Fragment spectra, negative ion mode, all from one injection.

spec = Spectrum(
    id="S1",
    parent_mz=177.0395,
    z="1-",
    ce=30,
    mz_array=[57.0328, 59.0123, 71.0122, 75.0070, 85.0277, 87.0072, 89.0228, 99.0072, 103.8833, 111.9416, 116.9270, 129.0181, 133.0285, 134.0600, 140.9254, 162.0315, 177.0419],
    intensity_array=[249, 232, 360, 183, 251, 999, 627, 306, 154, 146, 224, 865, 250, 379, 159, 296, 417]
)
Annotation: [M-H]- of C6H10O6. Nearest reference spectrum Glucono-1,5-lactone, O=C1OC(CO)C(O)C(O)C1O; the fit is partial, so an isomer is as likely. Observed at 569 s.
Peak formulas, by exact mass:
- 129.0181 C5H5O4- loss of CH4O2
- 99.0072 C4H3O3- loss of C2H6O3
- 89.0228 C3H5O3- loss of C3H4O3
- 87.0072 C3H3O3- loss of C3H6O3
- 85.0277 C4H5O2- loss of C2H4O4
- 75.0070 C2H3O3-
- 71.0122 C3H3O2-
- 59.0123 C2H3O2-
- 57.0328 C3H5O-

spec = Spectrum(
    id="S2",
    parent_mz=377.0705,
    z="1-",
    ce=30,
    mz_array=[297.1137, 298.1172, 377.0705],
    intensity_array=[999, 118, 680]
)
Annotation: Likely formula C18H18O7S ([M-H]-, ion C18H17O7S-). Confidence 0.97. Observed at 571 s.
Possible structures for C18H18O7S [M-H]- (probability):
- 0.39 Enterolactone 3''-sulfate, O=C1OCC(Cc2cccc(OS(=O)(=O)O)c2)C1Cc1cccc(O)c1
- 0.33 Enterolactone 3'-sulfate, O=C1OCC(Cc2cccc(O)c2)C1Cc1cccc(OS(=O)(=O)O)c1
- 0.28 not listed
Peak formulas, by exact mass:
- 377.0705 precursor
- 297.1137 C18H17O4- loss of SO3

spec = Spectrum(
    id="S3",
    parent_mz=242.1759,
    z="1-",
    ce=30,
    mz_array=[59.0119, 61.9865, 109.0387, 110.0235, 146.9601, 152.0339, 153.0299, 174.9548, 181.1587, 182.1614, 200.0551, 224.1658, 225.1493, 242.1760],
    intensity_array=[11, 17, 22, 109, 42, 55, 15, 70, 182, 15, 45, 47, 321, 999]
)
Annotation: Likely formula C13H25NO3 ([M-H]-, ion C13H24NO3-). Class: Fatty Acyls. Confidence 0.96. Observed at 564 s.
Possible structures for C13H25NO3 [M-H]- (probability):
- 0.19 13-amino-13-oxotridecanoic acid, NC(=O)CCCCCCCCCCCC(=O)O (in silico)
- 0.81 not listed
Peak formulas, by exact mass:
- 242.1760 precursor
- 225.1493 C13H21O3- loss of NH3
- 224.1658 C13H22NO2- loss of H2O
- 181.1587 C12H21O- loss of CH3NO2
- 110.0235 C5H4NO2-

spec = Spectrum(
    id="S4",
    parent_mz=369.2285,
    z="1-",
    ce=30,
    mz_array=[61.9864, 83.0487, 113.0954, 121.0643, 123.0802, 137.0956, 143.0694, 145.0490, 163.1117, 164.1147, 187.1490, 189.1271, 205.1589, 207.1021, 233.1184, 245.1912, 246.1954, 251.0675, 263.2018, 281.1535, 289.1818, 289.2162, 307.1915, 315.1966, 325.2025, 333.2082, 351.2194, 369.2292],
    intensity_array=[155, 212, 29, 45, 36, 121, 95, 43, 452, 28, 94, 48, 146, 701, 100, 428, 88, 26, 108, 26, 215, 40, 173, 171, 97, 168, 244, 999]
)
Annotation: Neutral formula C20H34O6 ([M-H]-); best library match 6-keto-PGF1a, SMILES C(CCCC(=O)CC1C(O)CC(O)C1C=CC(O)CCCCC)C(=O)O. A positional isomer or stereoisomer could give the same spectrum. Observed at 541 s.
Peak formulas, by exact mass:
- 369.2292 precursor
- 325.2025 C18H29O5- loss of C2H4O
- 315.1966 C20H27O3- loss of 3 H2O
- 307.1915 C18H27O4- loss of C2H6O2
- 263.2018 C17H27O2-
- 245.1912 C17H25O-
- 207.1021 C12H15O3-
- 205.1589 C14H21O-
- 189.1271 C13H17O-
- 187.1490 C14H19-
- 163.1117 C11H15O-
- 143.0694 C7H11O3- from *CC(=O)CCCCC(=O)O
- 137.0956 C9H13O-
- 123.0802 C8H11O-
- 121.0643 C8H9O-
- 113.0954 C7H13O-
- 83.0487 C5H7O-

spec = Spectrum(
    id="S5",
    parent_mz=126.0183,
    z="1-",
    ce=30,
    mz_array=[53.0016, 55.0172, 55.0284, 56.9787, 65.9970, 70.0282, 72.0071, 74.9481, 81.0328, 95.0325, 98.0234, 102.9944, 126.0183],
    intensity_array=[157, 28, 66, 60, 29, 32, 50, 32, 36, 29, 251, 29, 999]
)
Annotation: The ion is C5H4NO3-. Confidence 0.90. Observed at 646 s.
Peak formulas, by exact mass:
- 126.0183 precursor
- 98.0234 C4H4NO2- loss of CO
- 72.0071 C2H2NO2- loss of C3H2O
- 70.0282 C3H4NO- loss of C2O2
- 65.9970 C3NO- loss of C2H4O2
- 55.0172 C3H3O- loss of C2HNO2
- 53.0016 C3HO- loss of C2H3NO2

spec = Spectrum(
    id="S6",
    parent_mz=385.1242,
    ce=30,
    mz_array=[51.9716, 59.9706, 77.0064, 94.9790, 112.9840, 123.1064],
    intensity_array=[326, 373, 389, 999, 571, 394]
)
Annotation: Unknown. Observed at 593 s.

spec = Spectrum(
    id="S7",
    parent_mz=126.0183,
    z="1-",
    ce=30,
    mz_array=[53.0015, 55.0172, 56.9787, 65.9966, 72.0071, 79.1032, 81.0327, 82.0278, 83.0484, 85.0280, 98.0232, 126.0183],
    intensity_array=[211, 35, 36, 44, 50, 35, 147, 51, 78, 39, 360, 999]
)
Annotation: The ion is C5H4NO3-. Confidence 0.90. Observed at 601 s.
Peak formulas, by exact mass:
- 126.0183 precursor
- 98.0232 C4H4NO2- loss of CO
- 82.0278 C4H4NO- loss of CO2
- 72.0071 C2H2NO2- loss of C3H2O
- 65.9966 C3NO- loss of C2H4O2
- 55.0172 C3H3O- loss of C2HNO2
- 53.0015 C3HO- loss of C2H3NO2

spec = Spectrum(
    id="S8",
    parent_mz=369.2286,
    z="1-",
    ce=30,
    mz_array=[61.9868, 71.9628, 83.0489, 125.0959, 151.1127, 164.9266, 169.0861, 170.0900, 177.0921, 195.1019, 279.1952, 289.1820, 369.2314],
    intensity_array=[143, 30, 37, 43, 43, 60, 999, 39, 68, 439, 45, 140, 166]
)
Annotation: [M-H]- of TXB2 (C20H34O6); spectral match. CCCCCC(O)C=CC1OC(O)CC(O)C1CC=CCCCC(=O)O Regioisomers cannot be ruled out by MS2. Observed at 572 s.
Peak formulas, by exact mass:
- 279.1952 C17H27O3- loss of C3H6O3
- 195.1019 C11H15O3-
- 177.0921 C11H13O2-
- 169.0861 C9H13O3-
- 151.1127 C10H15O-
- 125.0959 C8H13O- from *C=CC(O)CCCCC

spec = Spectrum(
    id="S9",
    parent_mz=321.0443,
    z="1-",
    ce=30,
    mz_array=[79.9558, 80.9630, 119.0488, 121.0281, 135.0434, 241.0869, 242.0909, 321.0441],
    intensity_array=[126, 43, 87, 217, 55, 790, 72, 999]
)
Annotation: Likely formula C15H14O6S ([M-H]-, ion C15H13O6S-). Confidence 0.99. Observed at 545 s.
Possible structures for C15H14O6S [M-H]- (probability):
- 0.44 O=S(=O)(O)Oc1ccc(C2COc3cc(O)ccc3C2)cc1
- 0.03 O=S(=O)(O)Oc1ccc2c(c1)OCC(c1ccc(O)cc1)C2 (in silico)
- 0.53 not listed
Peak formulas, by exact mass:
- 321.0441 precursor
- 241.0869 C15H13O3- loss of SO3
- 135.0434 C8H7O2-
- 121.0281 C7H5O2-
- 119.0488 C8H7O-
- 80.9630 HO3S-

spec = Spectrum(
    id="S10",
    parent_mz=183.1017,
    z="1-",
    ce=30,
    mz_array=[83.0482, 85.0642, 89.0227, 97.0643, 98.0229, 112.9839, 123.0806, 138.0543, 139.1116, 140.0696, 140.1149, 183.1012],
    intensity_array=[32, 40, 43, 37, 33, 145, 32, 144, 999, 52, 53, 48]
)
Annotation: Likely formula C10H16O3 ([M-H]-, ion C10H15O3-). Confidence 0.95. Observed at 615 s.
Peak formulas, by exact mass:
- 183.1012 precursor
- 139.1116 C9H15O- loss of CO2
- 89.0227 C3H5O3- loss of C7H10

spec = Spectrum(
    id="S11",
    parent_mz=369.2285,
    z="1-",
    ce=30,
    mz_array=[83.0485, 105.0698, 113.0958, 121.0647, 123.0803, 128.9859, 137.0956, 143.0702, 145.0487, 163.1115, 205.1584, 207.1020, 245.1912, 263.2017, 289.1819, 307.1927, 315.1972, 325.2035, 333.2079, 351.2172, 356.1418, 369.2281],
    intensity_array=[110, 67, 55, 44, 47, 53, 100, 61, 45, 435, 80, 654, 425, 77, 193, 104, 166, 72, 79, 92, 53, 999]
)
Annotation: C20H34O6, seen as [M-H]-. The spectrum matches 6-keto-PGF1a, CCCCCC(O)C=CC1C(O)CC(O)C1CC(=O)CCCCC(=O)O (MSI level 2). Isomers are not excluded. Observed at 518 s.
Peak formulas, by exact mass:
- 369.2281 precursor
- 351.2172 C20H31O5- loss of H2O
- 333.2079 C20H29O4- loss of 2 H2O
- 315.1972 C20H27O3- loss of 3 H2O
- 263.2017 C17H27O2-
- 245.1912 C17H25O-
- 207.1020 C12H15O3-
- 205.1584 C14H21O-
- 163.1115 C11H15O-
- 143.0702 C7H11O3- from *CC(=O)CCCCC(=O)O
- 137.0956 C9H13O-
- 123.0803 C8H11O-
- 121.0647 C8H9O-
- 113.0958 C7H13O-
- 105.0698 C8H9-
- 83.0485 C5H7O-

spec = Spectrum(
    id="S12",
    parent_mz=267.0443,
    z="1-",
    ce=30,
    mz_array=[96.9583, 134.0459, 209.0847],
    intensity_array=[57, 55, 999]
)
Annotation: Unassigned. Observed at 639 s.

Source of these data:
Organism: Mus musculus
Mass spectrometer: Thermo Q Exactive Orbitrap
Study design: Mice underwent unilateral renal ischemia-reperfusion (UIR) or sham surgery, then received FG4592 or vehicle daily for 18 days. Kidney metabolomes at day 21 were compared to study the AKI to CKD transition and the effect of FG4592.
Sample metadata: time: day 21 after surgery; material: kidney; treatment: unilateral ischemia-reperfusion (UIR); strain: C57BL/6; method: negative mode
Data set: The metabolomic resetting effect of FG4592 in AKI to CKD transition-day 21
